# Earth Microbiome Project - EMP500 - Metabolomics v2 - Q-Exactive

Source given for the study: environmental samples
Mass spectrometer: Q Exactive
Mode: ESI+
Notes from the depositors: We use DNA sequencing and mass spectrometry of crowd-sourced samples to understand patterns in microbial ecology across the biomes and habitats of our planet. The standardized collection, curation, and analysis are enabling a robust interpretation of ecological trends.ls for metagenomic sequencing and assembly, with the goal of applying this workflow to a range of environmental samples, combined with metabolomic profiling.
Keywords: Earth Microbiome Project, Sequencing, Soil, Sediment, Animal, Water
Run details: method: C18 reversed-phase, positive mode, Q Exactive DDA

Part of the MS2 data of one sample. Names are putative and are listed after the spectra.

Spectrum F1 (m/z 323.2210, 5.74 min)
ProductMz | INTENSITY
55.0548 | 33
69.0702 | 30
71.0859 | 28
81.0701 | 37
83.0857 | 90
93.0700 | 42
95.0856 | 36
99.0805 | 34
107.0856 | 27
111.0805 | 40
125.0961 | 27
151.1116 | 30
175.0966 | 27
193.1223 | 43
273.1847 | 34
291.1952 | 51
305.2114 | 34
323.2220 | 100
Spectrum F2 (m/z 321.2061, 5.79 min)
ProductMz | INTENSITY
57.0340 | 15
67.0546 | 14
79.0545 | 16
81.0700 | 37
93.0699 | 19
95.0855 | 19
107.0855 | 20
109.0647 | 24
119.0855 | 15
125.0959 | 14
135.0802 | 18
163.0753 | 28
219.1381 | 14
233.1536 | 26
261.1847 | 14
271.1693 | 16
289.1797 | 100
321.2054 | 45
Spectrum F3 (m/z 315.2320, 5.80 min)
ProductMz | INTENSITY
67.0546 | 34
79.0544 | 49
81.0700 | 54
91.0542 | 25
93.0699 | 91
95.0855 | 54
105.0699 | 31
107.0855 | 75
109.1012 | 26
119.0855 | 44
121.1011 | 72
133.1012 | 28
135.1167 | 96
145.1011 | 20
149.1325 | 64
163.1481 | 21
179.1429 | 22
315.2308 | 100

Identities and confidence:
F1 (323.2210): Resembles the [M+H-H2O]+ spectrum of FA 18:3;O2 (m/z 293.2111); the precursor differs by +CH2O. That gives C19H31O4+. The formula is firmer than the structure.
Peaks:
55.0548 C4H7+
69.0702 C5H9+
81.0701 C6H9+
83.0857 C6H11+
93.0700 C7H9+
95.0856 C7H11+
99.0805 C6H11O+
107.0856 C8H11+
111.0805 C7H11O+
125.0961 C8H13O+
151.1116 C10H15O+
193.1223 C12H17O2+
305.2114 C19H29O3+ (loss of H2O)
323.2220 C19H31O4+ precursor
F2 (321.2061): Ion formula C19H29O4+; adduct and structure open.
Peaks:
57.0340 C3H5O+
67.0546 C5H7+
79.0545 C6H7+
81.0700 C6H9+
93.0699 C7H9+
95.0855 C7H11+
107.0855 C8H11+
109.0647 C7H9O+
119.0855 C9H11+
125.0959 C8H13O+
135.0802 C9H11O+
163.0753 C10H11O2+
219.1381 C14H19O2+
233.1536 C15H21O2+ (loss of C4H8O2)
261.1847 C17H25O2+ (loss of C2H4O2)
271.1693 C18H23O2+ (loss of CH6O2)
289.1797 C18H25O3+ (loss of CH4O)
321.2054 C19H29O4+ precursor
F3 (315.2320): Ion formula C21H31O2+; adduct and structure open.
Peaks:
67.0546 C5H7+
79.0544 C6H7+
81.0700 C6H9+
91.0542 C7H7+
93.0699 C7H9+
95.0855 C7H11+
105.0699 C8H9+
107.0855 C8H11+
109.1012 C8H13+
119.0855 C9H11+
145.1011 C11H13+
149.1325 C11H17+
163.1481 C12H19+
179.1429 C12H19O+
315.2308 C21H31O2+ precursor
